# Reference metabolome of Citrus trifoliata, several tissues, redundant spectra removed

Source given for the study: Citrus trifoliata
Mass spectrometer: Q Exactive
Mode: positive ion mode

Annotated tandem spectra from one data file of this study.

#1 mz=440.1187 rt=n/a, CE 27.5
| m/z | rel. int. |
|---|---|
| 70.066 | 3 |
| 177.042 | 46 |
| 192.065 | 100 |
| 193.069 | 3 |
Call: Tentative composition C19H22NO11+. Class: Organooxygen compounds. Estimated probability 0.84.
Fragment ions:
  177.042: C9H7NO3+•
  192.065: C10H10NO3+

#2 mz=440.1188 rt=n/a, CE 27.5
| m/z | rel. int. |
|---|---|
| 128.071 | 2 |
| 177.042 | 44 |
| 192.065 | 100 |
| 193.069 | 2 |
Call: Tentative composition C19H22NO11+. Class: Organooxygen compounds. Estimated probability 0.84.
Fragment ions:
  177.042: C9H7NO3+•
  192.065: C10H10NO3+

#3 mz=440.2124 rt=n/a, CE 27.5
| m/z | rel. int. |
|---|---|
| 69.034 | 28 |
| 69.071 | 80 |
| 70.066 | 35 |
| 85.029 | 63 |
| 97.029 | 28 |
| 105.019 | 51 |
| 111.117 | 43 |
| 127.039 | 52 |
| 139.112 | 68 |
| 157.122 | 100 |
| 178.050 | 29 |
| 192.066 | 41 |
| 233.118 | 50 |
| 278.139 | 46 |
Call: Composition C18H34NO11+; not identified further. Estimated probability 1.00.
Fragment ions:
  69.034: C4H5O+
  69.071: C5H9+
  85.029: C4H5O2+
  97.029: C5H5O2+
  105.019: C3H5O4+
  111.117: C8H15+
  127.039: C6H7O3+
  139.112: C9H15O+
  157.122: C9H17O2+
  178.050: C9H8NO3+
  192.066: C10H10NO3+
  233.118: C14H17O3+
  278.139: C15H20NO4+

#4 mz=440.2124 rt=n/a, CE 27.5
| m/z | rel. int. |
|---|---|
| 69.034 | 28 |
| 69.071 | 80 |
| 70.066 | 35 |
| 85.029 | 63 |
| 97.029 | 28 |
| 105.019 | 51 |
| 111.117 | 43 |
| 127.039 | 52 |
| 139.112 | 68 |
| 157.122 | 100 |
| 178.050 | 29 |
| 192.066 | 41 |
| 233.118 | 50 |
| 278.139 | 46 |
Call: Composition C18H34NO11+; not identified further. Estimated probability 1.00.
Fragment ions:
  69.034: C4H5O+
  69.071: C5H9+
  85.029: C4H5O2+
  97.029: C5H5O2+
  105.019: C3H5O4+
  111.117: C8H15+
  127.039: C6H7O3+
  139.112: C9H15O+
  157.122: C9H17O2+
  178.050: C9H8NO3+
  192.066: C10H10NO3+
  233.118: C14H17O3+
  278.139: C15H20NO4+

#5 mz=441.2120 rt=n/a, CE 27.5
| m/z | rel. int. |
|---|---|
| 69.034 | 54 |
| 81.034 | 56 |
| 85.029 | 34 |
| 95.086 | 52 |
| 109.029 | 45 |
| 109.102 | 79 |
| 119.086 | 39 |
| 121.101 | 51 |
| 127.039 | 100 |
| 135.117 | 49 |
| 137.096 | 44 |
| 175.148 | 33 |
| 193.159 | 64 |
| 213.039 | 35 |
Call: Composition C22H33O9+; not identified further. Estimated probability 0.99.
Fragment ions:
  69.034: C4H5O+
  81.034: C5H5O+
  85.029: C4H5O2+
  95.086: C7H11+
  109.029: C6H5O2+
  109.102: C8H13+
  119.086: C9H11+
  121.101: C9H13+
  127.039: C6H7O3+
  135.117: C10H15+
  137.096: C9H13O+
  175.148: C13H19+
  193.159: C13H21O+
  213.039: C9H9O6+

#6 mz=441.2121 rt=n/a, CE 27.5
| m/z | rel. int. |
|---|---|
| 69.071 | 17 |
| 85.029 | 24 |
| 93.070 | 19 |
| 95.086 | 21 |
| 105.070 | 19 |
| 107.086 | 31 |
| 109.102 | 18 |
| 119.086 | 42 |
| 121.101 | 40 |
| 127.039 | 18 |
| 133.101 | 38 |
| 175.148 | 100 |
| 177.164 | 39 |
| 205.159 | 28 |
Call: Composition C22H33O9+; not identified further. Estimated probability 0.97.
Fragment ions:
  69.071: C5H9+
  85.029: C4H5O2+
  93.070: C7H9+
  95.086: C7H11+
  105.070: C8H9+
  107.086: C8H11+
  109.102: C8H13+
  119.086: C9H11+
  121.101: C9H13+
  127.039: C6H7O3+
  133.101: C10H13+
  175.148: C13H19+
  177.164: C13H21+
  205.159: C14H21O+

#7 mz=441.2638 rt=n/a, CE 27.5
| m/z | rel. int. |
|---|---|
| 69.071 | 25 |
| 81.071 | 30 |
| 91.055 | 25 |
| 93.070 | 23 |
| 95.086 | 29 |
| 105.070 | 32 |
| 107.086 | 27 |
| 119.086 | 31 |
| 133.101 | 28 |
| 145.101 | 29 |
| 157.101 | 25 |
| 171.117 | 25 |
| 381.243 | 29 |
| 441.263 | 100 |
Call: Composition C27H37O5+; not identified further. Estimated probability 0.99.
Fragment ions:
  69.071: C5H9+
  81.071: C6H9+
  91.055: C7H7+
  93.070: C7H9+
  95.086: C7H11+
  105.070: C8H9+
  107.086: C8H11+
  119.086: C9H11+
  133.101: C10H13+
  145.101: C11H13+
  157.101: C12H13+
  171.117: C13H15+
  381.243: C25H33O3+
  441.263: C27H37O5+ precursor

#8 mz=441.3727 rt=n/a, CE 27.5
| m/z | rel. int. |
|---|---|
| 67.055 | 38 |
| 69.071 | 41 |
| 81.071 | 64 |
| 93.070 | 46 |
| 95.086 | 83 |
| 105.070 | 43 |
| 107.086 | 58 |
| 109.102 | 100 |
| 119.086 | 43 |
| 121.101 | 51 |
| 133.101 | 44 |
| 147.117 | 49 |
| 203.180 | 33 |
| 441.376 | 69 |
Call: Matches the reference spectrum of Protopanaxatriol. Formula C30H52O4, ion [M+H-2H2O]+, structure CC(C)=CCCC(C)(O)C1CCC2(C)C1C(O)CC1C3(C)CCC(O)C(C)(C)C3C(O)CC12C. (Lipids and lipid-like molecules > Prenol lipids).
Fragment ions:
  67.055: C5H7+
  69.071: C5H9+ (*CC=C(C)C)
  81.071: C6H9+
  93.070: C7H9+
  95.086: C7H11+
  105.070: C8H9+
  107.086: C8H11+
  109.102: C8H13+
  119.086: C9H11+
  121.101: C9H13+
  133.101: C10H13+
  147.117: C11H15+
  441.376: C30H49O2+ precursor

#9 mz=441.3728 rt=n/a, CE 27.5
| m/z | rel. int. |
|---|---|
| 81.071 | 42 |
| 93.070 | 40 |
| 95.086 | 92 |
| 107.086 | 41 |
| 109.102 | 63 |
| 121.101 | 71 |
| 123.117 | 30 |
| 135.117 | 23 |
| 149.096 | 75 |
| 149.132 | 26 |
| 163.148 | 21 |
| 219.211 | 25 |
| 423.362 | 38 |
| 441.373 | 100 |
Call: Likely formula C30H48O2 ([M+H]+, ion C30H49O2+). Class: Prenol lipids. Estimated probability 0.80.
Fragment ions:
  81.071: C6H9+
  93.070: C7H9+
  95.086: C7H11+
  107.086: C8H11+
  109.102: C8H13+
  121.101: C9H13+
  123.117: C9H15+
  135.117: C10H15+
  149.096: C10H13O+
  149.132: C11H17+
  163.148: C12H19+
  219.211: C16H27+
  423.362: C30H47O+
  441.373: C30H49O2+ precursor
Chance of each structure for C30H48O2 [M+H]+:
  allobetulone, CC1(C)CCC23CCC4(C)C(CCC5C6(C)CCC(=O)C(C)(C)C6CCC54C)C2C1OC3: 0.08
  Canophyllal, CC1C(=O)CCC2C1(C)CCC1C2(C)CCC2(C)C3CC(C)(C)CCC3(C=O)CCC12C: 0.06
  something else: 0.86

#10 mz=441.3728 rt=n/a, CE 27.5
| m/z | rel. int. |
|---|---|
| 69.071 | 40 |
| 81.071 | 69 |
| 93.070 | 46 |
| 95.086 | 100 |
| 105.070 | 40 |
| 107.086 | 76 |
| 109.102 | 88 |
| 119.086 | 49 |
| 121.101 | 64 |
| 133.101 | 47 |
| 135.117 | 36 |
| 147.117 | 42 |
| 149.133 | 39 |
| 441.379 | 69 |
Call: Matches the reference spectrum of Protopanaxatriol. Formula C30H52O4, ion [M+H-2H2O]+, structure C1(O)CC2C3(C)CCC(O)C(C)(C)C3C(O)CC2(C)C2(C)CCC(C(C)(O)CCC=C(C)C)C12. Compound class: Lipids and lipid-like molecules / Prenol lipids.
Fragment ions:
  69.071: C5H9+ (*CC=C(C)C)
  81.071: C6H9+
  93.070: C7H9+
  95.086: C7H11+
  105.070: C8H9+
  107.086: C8H11+
  109.102: C8H13+
  119.086: C9H11+
  121.101: C9H13+
  133.101: C10H13+
  135.117: C10H15+
  147.117: C11H15+
  149.133: C11H17+

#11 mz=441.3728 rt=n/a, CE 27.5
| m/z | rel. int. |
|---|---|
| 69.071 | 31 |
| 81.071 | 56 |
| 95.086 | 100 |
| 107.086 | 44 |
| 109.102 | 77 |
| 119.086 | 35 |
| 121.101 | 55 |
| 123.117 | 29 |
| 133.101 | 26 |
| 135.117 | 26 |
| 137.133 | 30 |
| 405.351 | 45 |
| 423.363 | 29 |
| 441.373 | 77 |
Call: Composition C30H49O2+; not identified further. Class: Prenol lipids. Estimated probability 1.00.
Fragment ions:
  69.071: C5H9+
  81.071: C6H9+
  95.086: C7H11+
  107.086: C8H11+
  109.102: C8H13+
  119.086: C9H11+
  121.101: C9H13+
  123.117: C9H15+
  133.101: C10H13+
  135.117: C10H15+
  137.133: C10H17+
  405.351: C30H45+
  423.363: C30H47O+
  441.373: C30H49O2+ precursor
Chance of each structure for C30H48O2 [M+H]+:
  allobetulone, CC1(C)CCC23CCC4(C)C(CCC5C6(C)CCC(=O)C(C)(C)C6CCC54C)C2C1OC3: 0.08
  Betulinaldehyde, C=C(C)C1CCC2(C=O)CCC3(C)C(CCC4C5(C)CCC(O)C(C)(C)C5CCC43C)C12: 0.04
  CC1(C)CCC23CCC4(C)C(CCC5C6(C)C(=O)CCC(C)(C)C6CCC54C)C2C1OC3: 0.04
  C=C(C=O)C1CCC2(C)CCC3(C)C(CCC4C5(C)CCC(O)C(C)(C)C5CCC43C)C12: 0.03
  something else: 0.81

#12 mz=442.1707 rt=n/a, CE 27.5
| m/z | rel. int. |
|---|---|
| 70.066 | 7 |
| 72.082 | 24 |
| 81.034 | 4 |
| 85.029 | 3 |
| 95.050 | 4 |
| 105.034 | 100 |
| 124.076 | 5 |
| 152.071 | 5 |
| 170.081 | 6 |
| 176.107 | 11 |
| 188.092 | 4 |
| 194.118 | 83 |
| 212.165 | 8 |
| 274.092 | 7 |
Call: Likely formula C20H27NO10 ([M+H]+, ion C20H28NO10+). Estimated probability 0.91.
Fragment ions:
  70.066: C4H8N+
  72.082: C4H10N+
  105.034: C7H5O+
  124.076: C7H10NO+
  152.071: C8H10NO2+
  170.081: C8H12NO3+
  176.107: C11H14NO+
  188.092: C8H14NO4+
  194.118: C11H16NO2+
  212.165: C12H22NO2+
  274.092: C11H16NO7+

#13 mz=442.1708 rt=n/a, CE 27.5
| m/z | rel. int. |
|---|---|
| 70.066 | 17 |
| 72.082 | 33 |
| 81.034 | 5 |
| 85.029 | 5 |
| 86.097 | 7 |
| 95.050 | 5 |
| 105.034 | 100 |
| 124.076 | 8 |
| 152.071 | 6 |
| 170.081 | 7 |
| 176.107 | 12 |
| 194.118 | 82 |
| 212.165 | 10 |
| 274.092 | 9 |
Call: Likely formula C20H27NO10 ([M+H]+, ion C20H28NO10+). Estimated probability 0.91.
Fragment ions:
  70.066: C4H8N+
  72.082: C4H10N+
  81.034: C5H5O+
  85.029: C4H5O2+
  86.097: C5H12N+
  95.050: C6H7O+
  105.034: C7H5O+
  124.076: C7H10NO+
  152.071: C8H10NO2+
  170.081: C8H12NO3+
  176.107: C11H14NO+
  194.118: C11H16NO2+
  212.165: C12H22NO2+
  274.092: C11H16NO7+

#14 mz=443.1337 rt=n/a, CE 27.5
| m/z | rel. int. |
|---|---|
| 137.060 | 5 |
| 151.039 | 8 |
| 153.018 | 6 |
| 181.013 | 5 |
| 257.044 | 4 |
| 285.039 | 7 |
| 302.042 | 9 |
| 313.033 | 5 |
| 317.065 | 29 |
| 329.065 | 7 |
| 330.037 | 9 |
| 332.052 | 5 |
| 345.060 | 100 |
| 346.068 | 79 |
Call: Likely formula C23H22O9 ([M+H]+, ion C23H23O9+). Estimated probability 0.75.
Fragment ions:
  137.060: C8H9O2+
  151.039: C8H7O3+
  153.018: C7H5O4+
  181.013: C8H5O5+
  257.044: C14H9O5+
  285.039: C15H9O6+
  317.065: C16H13O7+
  329.065: C17H13O7+
  345.060: C17H13O8+
  346.068: C17H14O8+•
Chance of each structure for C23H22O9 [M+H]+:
  Flaccidine, CC=C(C)C(=O)Oc1c(-c2ccc(OC)c(OC)c2)oc2c(OC)c(O)cc(O)c2c1=O: 0.14
  Pratensin A, CC=C(C)C(=O)Oc1c(O)c(OC)c(O)c2c(=O)c(OC)c(-c3ccc(OC)cc3)oc12: 0.07
  something else: 0.79

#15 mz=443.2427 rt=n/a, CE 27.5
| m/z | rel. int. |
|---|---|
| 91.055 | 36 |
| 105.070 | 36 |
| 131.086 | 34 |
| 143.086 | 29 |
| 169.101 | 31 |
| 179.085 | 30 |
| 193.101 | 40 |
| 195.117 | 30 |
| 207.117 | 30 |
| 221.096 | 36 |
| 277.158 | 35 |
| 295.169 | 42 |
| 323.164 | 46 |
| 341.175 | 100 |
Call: Tentative composition C26H35O6+. Estimated probability 0.83.
Fragment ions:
  91.055: C7H7+
  105.070: C8H9+
  131.086: C10H11+
  143.086: C11H11+
  169.101: C13H13+
  179.085: C14H11+
  193.101: C15H13+
  195.117: C15H15+
  207.117: C16H15+
  221.096: C16H13O+
  277.158: C20H21O+
  295.169: C20H23O2+
  323.164: C21H23O3+
  341.175: C21H25O4+

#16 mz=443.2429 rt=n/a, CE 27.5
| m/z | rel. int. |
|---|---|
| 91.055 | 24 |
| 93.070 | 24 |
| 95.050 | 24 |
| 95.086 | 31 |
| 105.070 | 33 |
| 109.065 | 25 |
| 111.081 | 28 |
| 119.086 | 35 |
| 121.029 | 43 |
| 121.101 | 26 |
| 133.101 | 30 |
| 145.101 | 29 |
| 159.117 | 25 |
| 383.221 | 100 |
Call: Composition C26H35O6+; not identified further. Estimated probability 1.00.
Fragment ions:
  91.055: C7H7+
  93.070: C7H9+
  95.050: C6H7O+
  95.086: C7H11+
  105.070: C8H9+
  109.065: C7H9O+
  111.081: C7H11O+
  119.086: C9H11+
  121.029: C7H5O2+
  121.101: C9H13+
  133.101: C10H13+
  145.101: C11H13+
  159.117: C12H15+
  383.221: C24H31O4+

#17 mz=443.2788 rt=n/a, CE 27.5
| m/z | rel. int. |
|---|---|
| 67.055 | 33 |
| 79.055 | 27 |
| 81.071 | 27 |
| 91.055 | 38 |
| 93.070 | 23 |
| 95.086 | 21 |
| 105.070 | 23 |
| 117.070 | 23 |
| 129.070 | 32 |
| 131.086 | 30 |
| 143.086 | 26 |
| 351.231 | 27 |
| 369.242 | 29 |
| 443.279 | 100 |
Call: Composition C27H39O5+; not identified further. Estimated probability 1.00.
Fragment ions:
  67.055: C5H7+
  79.055: C6H7+
  81.071: C6H9+
  91.055: C7H7+
  93.070: C7H9+
  95.086: C7H11+
  105.070: C8H9+
  117.070: C9H9+
  129.070: C10H9+
  131.086: C10H11+
  143.086: C11H11+
  351.231: C24H31O2+
  369.242: C24H33O3+
  443.279: C27H39O5+ precursor

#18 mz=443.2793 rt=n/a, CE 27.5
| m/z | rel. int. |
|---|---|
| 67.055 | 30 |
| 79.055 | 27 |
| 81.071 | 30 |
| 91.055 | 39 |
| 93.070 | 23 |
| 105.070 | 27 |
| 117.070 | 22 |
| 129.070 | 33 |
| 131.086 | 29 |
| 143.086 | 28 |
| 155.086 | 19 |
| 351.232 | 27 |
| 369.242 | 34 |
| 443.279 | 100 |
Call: Composition C27H39O5+; not identified further. Estimated probability 1.00.
Fragment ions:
  67.055: C5H7+
  79.055: C6H7+
  81.071: C6H9+
  91.055: C7H7+
  93.070: C7H9+
  105.070: C8H9+
  117.070: C9H9+
  129.070: C10H9+
  131.086: C10H11+
  143.086: C11H11+
  155.086: C12H11+
  351.232: C24H31O2+
  369.242: C24H33O3+
  443.279: C27H39O5+ precursor

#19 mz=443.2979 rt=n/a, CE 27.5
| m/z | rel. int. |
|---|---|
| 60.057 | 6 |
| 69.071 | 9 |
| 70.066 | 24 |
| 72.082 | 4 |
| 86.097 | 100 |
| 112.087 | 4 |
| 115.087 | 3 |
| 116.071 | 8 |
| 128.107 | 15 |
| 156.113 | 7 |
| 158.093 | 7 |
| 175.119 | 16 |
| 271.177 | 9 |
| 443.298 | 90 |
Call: Likely formula C20H38N6O5 ([M+H]+, ion C20H39N6O5+). Estimated probability 0.99.
Fragment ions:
  69.071: C5H9+
  70.066: C4H8N+
  86.097: C5H12N+
  116.071: C5H10NO2+
  128.107: C7H14NO+
  156.113: C7H14N3O+
  158.093: C6H12N3O2+
  175.119: C6H15N4O2+
  271.177: C12H23N4O3+
  443.298: C20H39N6O5+ precursor
Chance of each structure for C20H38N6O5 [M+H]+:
  Leupeptin acid, CC(=O)NC(CC(C)C)C(=O)NC(CC(C)C)C(=O)NC(CCCN=C(N)N)C(=O)O: 0.30
  something else: 0.70

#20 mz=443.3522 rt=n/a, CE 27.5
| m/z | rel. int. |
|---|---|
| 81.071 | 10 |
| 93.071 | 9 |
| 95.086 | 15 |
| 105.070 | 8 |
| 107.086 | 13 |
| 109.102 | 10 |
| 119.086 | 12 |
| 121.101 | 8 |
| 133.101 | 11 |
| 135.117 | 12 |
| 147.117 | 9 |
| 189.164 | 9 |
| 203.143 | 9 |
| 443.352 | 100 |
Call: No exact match. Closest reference: Protopanaxatriol, CC(C)=CCCC(C)(O)C1CCC2(C)C1C(O)CC1C3(C)CCC(O)C(C)(C)C3C(O)CC12C ([M+H-2H2O]+ 441.3727), shifted by +1.9793 (+O -CH2). That gives C29H47O3+. Treat the relationship as a lead only.
Fragment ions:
  81.071: C6H9+
  93.071: C7H9+
  95.086: C7H11+
  105.070: C8H9+
  107.086: C8H11+
  109.102: C8H13+
  119.086: C9H11+
  121.101: C9H13+
  133.101: C10H13+
  135.117: C10H15+
  147.117: C11H15+
  189.164: C14H21+
  203.143: C14H19O+
  443.352: C29H47O3+ precursor

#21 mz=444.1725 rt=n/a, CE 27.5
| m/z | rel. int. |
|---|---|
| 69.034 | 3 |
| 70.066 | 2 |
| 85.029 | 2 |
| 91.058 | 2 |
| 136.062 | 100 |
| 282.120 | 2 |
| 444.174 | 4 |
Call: Likely formula C17H25N5O9 ([M+H]+, ion C17H26N5O9+). Class: Purine nucleosides. Estimated probability 0.96.
Fragment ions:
  136.062: C5H6N5+
  444.174: C17H26N5O9+ precursor
Chance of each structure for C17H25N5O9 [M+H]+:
  COC1C(OC2OC(CO)C(O)C(O)C2O)C(CO)OC1n1cnc2c(N)ncnc21 (in silico): 0.05
  COC1C(CO)OC(n2cnc3c(N)ncnc32)C1OC1OC(CO)C(O)C(O)C1O (in silico): 0.05
  something else: 0.90

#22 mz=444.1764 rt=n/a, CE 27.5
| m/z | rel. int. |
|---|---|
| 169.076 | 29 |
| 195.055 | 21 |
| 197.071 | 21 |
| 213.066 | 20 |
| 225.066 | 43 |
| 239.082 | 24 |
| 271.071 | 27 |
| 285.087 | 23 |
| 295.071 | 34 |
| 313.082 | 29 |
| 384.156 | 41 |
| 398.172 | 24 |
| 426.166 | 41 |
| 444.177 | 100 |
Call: Likely formula C22H25N3O7 ([M+H]+, ion C22H26N3O7+). Estimated probability 0.99.
Fragment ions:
  169.076: C11H9N2+
  195.055: C12H7N2O+
  197.071: C12H9N2O+
  213.066: C12H9N2O2+
  225.066: C13H9N2O2+
  239.082: C14H11N2O2+
  271.071: C14H11N2O4+
  285.087: C15H13N2O4+
  295.071: C16H11N2O4+
  313.082: C16H13N2O5+
  384.156: C20H22N3O5+
  398.172: C21H24N3O5+
  426.166: C22H24N3O6+
  444.177: C22H26N3O7+ precursor

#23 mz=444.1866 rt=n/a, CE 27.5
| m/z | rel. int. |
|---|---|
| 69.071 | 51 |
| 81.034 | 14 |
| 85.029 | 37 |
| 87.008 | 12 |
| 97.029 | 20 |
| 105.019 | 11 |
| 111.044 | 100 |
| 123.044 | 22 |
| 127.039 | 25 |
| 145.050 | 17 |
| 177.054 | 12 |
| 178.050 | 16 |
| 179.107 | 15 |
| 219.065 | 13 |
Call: Likely formula C20H26O10 ([M+NH4]+, ion C20H30NO10+). Estimated probability 1.00.
Fragment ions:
  69.071: C5H9+
  81.034: C5H5O+
  85.029: C4H5O2+
  87.008: C3H3O3+
  97.029: C5H5O2+
  105.019: C3H5O4+
  111.044: C6H7O2+
  123.044: C7H7O2+
  127.039: C6H7O3+
  145.050: C6H9O4+
  177.054: C10H9O3+
  178.050: C9H8NO3+
  179.107: C11H15O2+
  219.065: C12H11O4+

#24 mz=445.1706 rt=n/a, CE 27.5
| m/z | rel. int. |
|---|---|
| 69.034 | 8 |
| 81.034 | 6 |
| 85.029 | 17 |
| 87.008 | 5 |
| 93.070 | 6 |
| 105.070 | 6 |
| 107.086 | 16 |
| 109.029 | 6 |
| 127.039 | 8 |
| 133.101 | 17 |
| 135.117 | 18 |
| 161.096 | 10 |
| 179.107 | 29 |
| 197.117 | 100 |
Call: Likely formula C20H28O11 ([M+H]+, ion C20H29O11+). Estimated probability 0.99.
Fragment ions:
  69.034: C4H5O+
  81.034: C5H5O+
  85.029: C4H5O2+
  87.008: C3H3O3+
  93.070: C7H9+
  105.070: C8H9+
  107.086: C8H11+
  109.029: C6H5O2+
  127.039: C6H7O3+
  133.101: C10H13+
  135.117: C10H15+
  161.096: C11H13O+
  179.107: C11H15O2+
  197.117: C11H17O3+
Chance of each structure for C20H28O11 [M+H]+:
  CC1(C)CC(OC2OC(COC(=O)CC(=O)O)C(O)C(O)C2O)CC2(C)OC(=O)C=C12 (in silico): 0.11
  something else: 0.89

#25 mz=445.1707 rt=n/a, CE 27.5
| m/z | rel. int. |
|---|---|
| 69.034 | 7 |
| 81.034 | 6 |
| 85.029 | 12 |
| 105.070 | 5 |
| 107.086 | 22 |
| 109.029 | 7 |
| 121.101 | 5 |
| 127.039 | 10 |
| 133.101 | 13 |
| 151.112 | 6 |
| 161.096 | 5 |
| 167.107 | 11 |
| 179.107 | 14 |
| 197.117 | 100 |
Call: Likely formula C20H28O11 ([M+H]+, ion C20H29O11+). Estimated probability 0.98.
Fragment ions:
  69.034: C4H5O+
  81.034: C5H5O+
  85.029: C4H5O2+
  105.070: C8H9+
  107.086: C8H11+
  109.029: C6H5O2+
  121.101: C9H13+
  127.039: C6H7O3+
  133.101: C10H13+
  151.112: C10H15O+
  161.096: C11H13O+
  167.107: C10H15O2+
  179.107: C11H15O2+
  197.117: C11H17O3+
Chance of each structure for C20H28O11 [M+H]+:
  CC1(C)CC(OC2OC(COC(=O)CC(=O)O)C(O)C(O)C2O)CC2(C)OC(=O)C=C12 (in silico): 0.11
  something else: 0.89

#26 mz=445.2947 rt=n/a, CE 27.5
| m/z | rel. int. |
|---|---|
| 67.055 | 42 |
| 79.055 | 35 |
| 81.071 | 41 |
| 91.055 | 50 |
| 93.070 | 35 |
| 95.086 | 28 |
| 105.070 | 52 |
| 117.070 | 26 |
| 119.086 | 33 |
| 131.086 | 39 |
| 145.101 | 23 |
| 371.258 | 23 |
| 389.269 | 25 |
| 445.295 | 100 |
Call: Composition C27H41O5+; not identified further. Estimated probability 0.99.
Fragment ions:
  67.055: C5H7+
  79.055: C6H7+
  81.071: C6H9+
  91.055: C7H7+
  93.070: C7H9+
  95.086: C7H11+
  105.070: C8H9+
  117.070: C9H9+
  119.086: C9H11+
  131.086: C10H11+
  145.101: C11H13+
  371.258: C24H35O3+
  389.269: C24H37O4+
  445.295: C27H41O5+ precursor

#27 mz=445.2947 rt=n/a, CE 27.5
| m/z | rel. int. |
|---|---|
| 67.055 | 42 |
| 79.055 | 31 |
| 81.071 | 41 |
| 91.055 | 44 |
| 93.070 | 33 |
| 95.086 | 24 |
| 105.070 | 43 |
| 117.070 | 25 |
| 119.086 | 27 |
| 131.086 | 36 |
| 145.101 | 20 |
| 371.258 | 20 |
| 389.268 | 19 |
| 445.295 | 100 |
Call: Composition C27H41O5+; not identified further. Estimated probability 0.99.
Fragment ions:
  67.055: C5H7+
  79.055: C6H7+
  81.071: C6H9+
  91.055: C7H7+
  93.070: C7H9+
  95.086: C7H11+
  105.070: C8H9+
  117.070: C9H9+
  119.086: C9H11+
  131.086: C10H11+
  145.101: C11H13+
  371.258: C24H35O3+
  389.268: C24H37O4+
  445.295: C27H41O5+ precursor

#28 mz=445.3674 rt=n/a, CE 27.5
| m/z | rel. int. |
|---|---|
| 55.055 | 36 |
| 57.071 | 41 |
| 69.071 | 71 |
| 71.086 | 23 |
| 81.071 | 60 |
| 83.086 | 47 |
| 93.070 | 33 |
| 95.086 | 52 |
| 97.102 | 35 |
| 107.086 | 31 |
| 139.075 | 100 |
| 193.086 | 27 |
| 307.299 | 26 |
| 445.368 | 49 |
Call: Composition C29H49O3+; not identified further. Estimated probability 0.98.
Fragment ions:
  55.055: C4H7+
  57.071: C4H9+
  69.071: C5H9+
  71.086: C5H11+
  81.071: C6H9+
  83.086: C6H11+
  93.070: C7H9+
  95.086: C7H11+
  97.102: C7H13+
  107.086: C8H11+
  139.075: C8H11O2+
  193.086: C11H13O3+
  307.299: C21H39O+
  445.368: C29H49O3+ precursor
Chance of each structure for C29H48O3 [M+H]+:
  Cc1c(C)c2c(c(C=O)c1O)CCC(C)(CCCC(C)CCCC(C)CCCC(C)C)O2: 0.08
  CC(=CCC1=C(C)C(=O)C2(C)OC2(C)C1=O)CCCC(C)CCCC(C)CCCC(C)C: 0.04
  something else: 0.88

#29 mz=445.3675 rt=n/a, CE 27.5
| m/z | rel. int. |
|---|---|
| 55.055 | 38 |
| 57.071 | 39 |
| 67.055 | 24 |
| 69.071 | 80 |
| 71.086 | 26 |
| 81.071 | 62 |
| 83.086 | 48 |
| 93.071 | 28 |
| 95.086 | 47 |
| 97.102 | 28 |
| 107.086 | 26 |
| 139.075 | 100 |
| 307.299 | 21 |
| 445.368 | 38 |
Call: Composition C29H49O3+; not identified further. Estimated probability 0.98.
Fragment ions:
  55.055: C4H7+
  57.071: C4H9+
  67.055: C5H7+
  69.071: C5H9+
  71.086: C5H11+
  81.071: C6H9+
  83.086: C6H11+
  93.071: C7H9+
  95.086: C7H11+
  97.102: C7H13+
  107.086: C8H11+
  139.075: C8H11O2+
  307.299: C21H39O+
  445.368: C29H49O3+ precursor
Chance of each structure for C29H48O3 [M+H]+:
  Cc1c(C)c2c(c(C=O)c1O)CCC(C)(CCCC(C)CCCC(C)CCCC(C)C)O2: 0.08
  CC(=CCC1=C(C)C(=O)C2(C)OC2(C)C1=O)CCCC(C)CCCC(C)CCCC(C)C: 0.04
  something else: 0.88

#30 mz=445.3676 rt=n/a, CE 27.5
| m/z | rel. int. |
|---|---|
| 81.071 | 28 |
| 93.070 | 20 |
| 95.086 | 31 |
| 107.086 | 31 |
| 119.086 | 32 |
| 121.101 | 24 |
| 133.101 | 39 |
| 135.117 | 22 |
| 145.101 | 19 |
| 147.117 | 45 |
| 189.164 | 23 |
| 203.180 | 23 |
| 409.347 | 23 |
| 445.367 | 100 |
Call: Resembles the [M+H-H2O]+ spectrum of Protopanaxadiol (CC(C)=CCCC(C)(O)C1CCC2(C)C1C(O)CC1C3(C)CCC(O)C(C)(C)C3CCC12C, m/z 443.3884); the precursor differs by +O -CH2. Ion formula C29H49O3+. The scaffold is a hypothesis.
Fragment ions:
  81.071: C6H9+
  93.070: C7H9+
  95.086: C7H11+
  107.086: C8H11+
  119.086: C9H11+
  121.101: C9H13+
  133.101: C10H13+
  135.117: C10H15+
  145.101: C11H13+
  147.117: C11H15+
  189.164: C14H21+
  203.180: C15H23+
  445.367: C29H49O3+ precursor

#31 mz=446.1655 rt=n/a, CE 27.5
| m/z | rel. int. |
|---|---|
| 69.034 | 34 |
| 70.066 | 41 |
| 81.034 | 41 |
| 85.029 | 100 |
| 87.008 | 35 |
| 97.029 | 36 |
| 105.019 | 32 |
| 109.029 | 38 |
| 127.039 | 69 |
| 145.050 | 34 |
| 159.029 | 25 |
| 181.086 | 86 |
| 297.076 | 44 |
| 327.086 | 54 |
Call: Composition C19H28NO11+; not identified further. Class: Organooxygen compounds. Estimated probability 1.00.
Fragment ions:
  69.034: C4H5O+
  81.034: C5H5O+
  85.029: C4H5O2+
  87.008: C3H3O3+
  97.029: C5H5O2+
  105.019: C3H5O4+
  109.029: C6H5O2+
  127.039: C6H7O3+
  145.050: C6H9O4+
  159.029: C6H7O5+
  181.086: C10H13O3+
  297.076: C17H13O5+
  327.086: C18H15O6+

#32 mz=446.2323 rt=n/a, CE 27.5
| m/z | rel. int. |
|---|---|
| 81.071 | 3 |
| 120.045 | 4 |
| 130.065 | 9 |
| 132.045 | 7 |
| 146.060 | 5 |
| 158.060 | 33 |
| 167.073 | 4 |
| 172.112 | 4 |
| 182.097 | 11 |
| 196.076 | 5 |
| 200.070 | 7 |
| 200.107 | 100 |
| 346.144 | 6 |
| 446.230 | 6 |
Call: Likely formula C28H31NO4 ([M+H]+, ion C28H32NO4+). Estimated probability 0.82.
Fragment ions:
  120.045: C7H6NO+
  130.065: C9H8N+
  132.045: C8H6NO+
  146.060: C9H8NO+
  158.060: C10H8NO+
  172.112: C12H14N+
  182.097: C13H12N+
  196.076: C13H10NO+
  200.070: C12H10NO2+
  200.107: C13H14NO+
  346.144: C22H20NO3+
  446.230: C28H32NO4+ precursor

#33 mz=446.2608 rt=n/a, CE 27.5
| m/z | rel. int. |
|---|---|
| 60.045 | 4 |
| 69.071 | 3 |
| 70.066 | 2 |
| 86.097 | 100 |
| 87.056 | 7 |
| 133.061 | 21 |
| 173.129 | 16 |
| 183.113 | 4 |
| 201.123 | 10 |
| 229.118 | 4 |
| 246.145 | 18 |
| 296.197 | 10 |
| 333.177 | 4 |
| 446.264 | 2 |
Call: Likely formula C19H35N5O7 ([M+H]+, ion C19H36N5O7+). Estimated probability 0.99.
Fragment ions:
  86.097: C5H12N+
  87.056: C3H7N2O+
  133.061: C4H9N2O3+
  173.129: C8H17N2O2+
  183.113: C9H15N2O2+
  201.123: C9H17N2O3+
  246.145: C10H20N3O4+
  296.197: C15H26N3O3+
  446.264: C19H36N5O7+ precursor
